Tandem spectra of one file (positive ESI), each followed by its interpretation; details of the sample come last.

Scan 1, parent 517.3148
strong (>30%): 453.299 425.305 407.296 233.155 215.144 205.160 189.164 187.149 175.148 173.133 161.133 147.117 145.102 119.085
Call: C30H45O7+; most likely C30H44O7 as [M+H]+. No structure assigned. Likely class: Prenol lipids. Estimated probability 0.94. tR 2.7 min.
Fragment ions: 119.085: C9H11+ | 145.102: C11H13+ | 147.117: C11H15+ | 161.133: C12H17+ | 173.133: C13H17+ | 175.148: C13H19+ | 187.149: C14H19+ | 189.164: C14H21+ | 205.160: C14H21O+ | 215.144: C15H19O+ | 233.155: C15H21O2+ | 407.296: C28H39O2+ | 425.305: C28H41O3+ loss of C2H4O4 | 453.299: C29H41O4+ loss of CH2O2 + H2O

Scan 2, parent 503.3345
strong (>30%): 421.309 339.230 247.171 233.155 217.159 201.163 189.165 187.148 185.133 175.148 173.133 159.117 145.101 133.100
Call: Tentative: ilexgeninA (C30H46O6, [M+H]+), CC1CCC2(C(=O)O)CCC3(C)C(=CCC4C5(C)CCC(O)C(C)(C(=O)O)C5CCC43C)C2C1(C)O, or a close isomer. tR 2.7 min.
Fragment ions: 133.100: C10H13+ | 145.101: C11H13+ | 159.117: C12H15+ | 173.133: C13H17+ | 175.148: C13H19+ | 185.133: C14H17+ | 187.148: C14H19+ | 189.165: C14H21+ | 201.163: C15H21+ | 247.171: C16H23O2+ | 421.309: C29H41O2+ loss of CH6O4

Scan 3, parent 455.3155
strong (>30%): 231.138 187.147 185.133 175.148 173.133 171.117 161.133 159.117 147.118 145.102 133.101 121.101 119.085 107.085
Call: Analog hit: Machaerogenin | CC1(CO)CC2C3=CCC4C5(C)CCC(O)C(C)(C)C5CCC4(C)C3(C)CCC23CC1OC3=O | [M+H]+ | delta -16.0313 | -CH4. 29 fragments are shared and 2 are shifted. Ion C29H43O4+, neutral C29H42O4. The formula is firmer than the structure. tR 3.0 min.
Fragment ions: 107.085: C8H11+ | 119.085: C9H11+ | 121.101: C9H13+ | 133.101: C10H13+ | 145.102: C11H13+ | 147.118: C11H15+ | 159.117: C12H15+ | 161.133: C12H17+ | 171.117: C13H15+ | 173.133: C13H17+ | 175.148: C13H19+ | 185.133: C14H17+ | 187.147: C14H19+

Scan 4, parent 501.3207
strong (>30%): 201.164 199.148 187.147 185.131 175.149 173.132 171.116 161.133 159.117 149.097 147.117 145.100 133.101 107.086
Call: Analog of ilexgeninA (CC1CCC2(C(=O)O)CCC3(C)C(=CCC4C5(C)CCC(O)C(C)(C(=O)O)C5CCC43C)C2C1(C)O); mass difference -2.0157, -H2. (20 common, 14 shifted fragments) Likely C30H44O6, observed as [M+H]+. Treat the relationship as a lead only. tR 3.0 min.
Fragment ions: 107.086: C8H11+ | 133.101: C10H13+ | 145.100: C11H13+ | 147.117: C11H15+ | 159.117: C12H15+ | 161.133: C12H17+ | 171.116: C13H15+ | 173.132: C13H17+ | 175.149: C13H19+ | 185.131: C14H17+ | 187.147: C14H19+ | 199.148: C15H19+ | 201.164: C15H21+

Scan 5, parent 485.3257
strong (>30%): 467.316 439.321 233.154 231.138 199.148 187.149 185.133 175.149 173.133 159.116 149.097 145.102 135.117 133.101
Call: Composition C30H45O5+; not identified further. Likely class: Prenol lipids. Estimated probability 1.00. tR 3.2 min.
Fragment ions: 133.101: C10H13+ | 135.117: C10H15+ | 145.102: C11H13+ | 149.097: C10H13O+ | 159.116: C12H15+ | 173.133: C13H17+ | 175.149: C13H19+ | 185.133: C14H17+ | 187.149: C14H19+ | 199.148: C15H19+ | 231.138: C15H19O2+ | 233.154: C15H21O2+ | 439.321: C29H43O3+ loss of CH2O2 | 467.316: C30H43O4+ loss of H2O

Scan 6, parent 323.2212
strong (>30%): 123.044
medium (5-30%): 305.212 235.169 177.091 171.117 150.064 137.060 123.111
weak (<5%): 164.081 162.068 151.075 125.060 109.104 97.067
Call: C19H31O4+; most likely C19H30O4 as [M+H]+. No structure assigned. Estimated probability 0.76. tR 3.2 min.
Fragment ions: 123.044: C7H7O2+ | 125.060: C7H9O2+ | 137.060: C8H9O2+ | 151.075: C9H11O2+ | 171.117: C13H15+ | 177.091: C11H13O2+ | 235.169: C15H23O2+ loss of C4H8O2 | 305.212: C19H29O3+ loss of H2O

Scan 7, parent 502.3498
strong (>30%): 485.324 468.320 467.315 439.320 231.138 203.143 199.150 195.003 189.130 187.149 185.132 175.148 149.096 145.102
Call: C30H48NO5+; most likely C30H44O5 as [M+NH4]+. No structure assigned. Estimated probability 0.94. tR 3.2 min.
Fragment ions: 145.102: C11H13+ | 149.096: C10H13O+ | 175.148: C13H19+ | 185.132: C14H17+ | 187.149: C14H19+ | 199.150: C15H19+ | 203.143: C14H19O+ | 231.138: C15H19O2+ | 439.320: C29H43O3+ loss of CH5NO2 | 467.315: C30H43O4+ loss of H2O + NH3 | 485.324: C30H45O5+ loss of NH3

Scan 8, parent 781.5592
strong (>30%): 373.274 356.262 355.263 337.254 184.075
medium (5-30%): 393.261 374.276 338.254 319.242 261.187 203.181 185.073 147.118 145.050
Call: C24H38O4, [2M+H]+: CC(CCC(=O)O)C1CCC2C3CC(=O)C4CC(O)CCC4(C)C3CCC12C or an isomer (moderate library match). (Steroids and steroid derivatives). tR 3.3 min.
Fragment ions: 147.118: C11H15+ | 319.242: C24H31+ | 337.254: C24H33O+ | 355.263: C24H35O2+ | 373.274: C24H37O3+

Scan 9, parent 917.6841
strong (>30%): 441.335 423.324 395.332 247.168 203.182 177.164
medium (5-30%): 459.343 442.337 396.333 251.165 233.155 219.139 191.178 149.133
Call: Composition C58H93O8+; not identified further. Estimated probability 0.94. tR 3.5 min.
Fragment ions: 149.133: C11H17+ | 177.164: C13H21+ | 219.139: C14H19O2+ | 233.155: C15H21O2+ | 247.168: C16H23O2+ | 251.165: C15H23O3+ | 395.332: C28H43O+ | 423.324: C29H43O2+ | 441.335: C29H45O3+

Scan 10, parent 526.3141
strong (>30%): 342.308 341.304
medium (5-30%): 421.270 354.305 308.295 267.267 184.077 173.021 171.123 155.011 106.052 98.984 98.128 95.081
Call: Composition C24H49NO9P+; not identified further. Likely class: Glycerophospholipids. Estimated probability 0.99. tR 4.2 min.
Fragment ions: 98.984: H4O4P+ | 155.011: C3H8O5P+ | 173.021: C3H10O6P+ | 267.267: C18H35O+ | 308.295: C20H38NO+ | 341.304: C21H41O3+ | 421.270: C21H42O6P+

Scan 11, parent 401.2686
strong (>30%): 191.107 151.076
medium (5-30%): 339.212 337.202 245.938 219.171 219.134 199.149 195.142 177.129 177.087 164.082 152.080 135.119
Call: Composition C25H37O4+; not identified further. Estimated probability 0.91. tR 4.4 min.
Candidates for C25H36O4 [M+H]+, with the chance of each: 11'-carboxy-gamma-tocotrienol, CC(=CCCC1(C)CCc2cc(O)c(C)c(C)c2O1)CCC=C(C)CCC(=O)O: 34% | CCOC(=O)C(=CCCC(C)=CCc1cc(OC)ccc1OC)CCC=C(C)C: 11% | other: 55%
Fragment ions: 151.076: C9H11O2+ | 164.082: C10H12O2+• | 191.107: C12H15O2+ | 199.149: C15H19+

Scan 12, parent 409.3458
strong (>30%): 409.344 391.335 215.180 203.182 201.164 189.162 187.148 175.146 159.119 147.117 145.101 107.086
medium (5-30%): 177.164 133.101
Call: Composition C29H45O+; not identified further. Estimated probability 1.00. tR 4.6 min.
Fragment ions: 107.086: C8H11+ | 133.101: C10H13+ | 145.101: C11H13+ | 147.117: C11H15+ | 177.164: C13H21+ | 187.148: C14H19+ | 201.164: C15H21+ | 215.180: C16H23+ | 391.335: C29H43+ loss of H2O | 409.344: C29H45O+ (precursor)

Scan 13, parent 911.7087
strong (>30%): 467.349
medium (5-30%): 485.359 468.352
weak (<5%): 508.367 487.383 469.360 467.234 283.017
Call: Composition C58H96NaO6+; not identified further. Another ion of the same compound would help confirm this. Estimated probability 0.96. tR 4.6 min.
Fragment ions: 485.359: C29H50NaO4+

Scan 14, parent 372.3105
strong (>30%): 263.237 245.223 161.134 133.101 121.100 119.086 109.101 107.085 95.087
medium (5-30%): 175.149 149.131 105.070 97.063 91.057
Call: [M+NH4]+ of C21H38O4. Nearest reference: MG 18:2; the fit is partial. tR 5.0 min.
Fragment ions: 95.087: C7H11+ | 105.070: C8H9+ | 107.085: C8H11+ | 109.101: C8H13+ | 119.086: C9H11+ | 133.101: C10H13+ | 161.134: C12H17+ | 175.149: C13H19+ | 263.237: C18H31O+

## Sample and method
Source: Mus musculus
Mass spectrometer: impact
Run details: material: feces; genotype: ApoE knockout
Title: ApoE-Knockout Mice Hypoxia Antibiotics
Keywords: Fecal, Mouse, Hypoxia
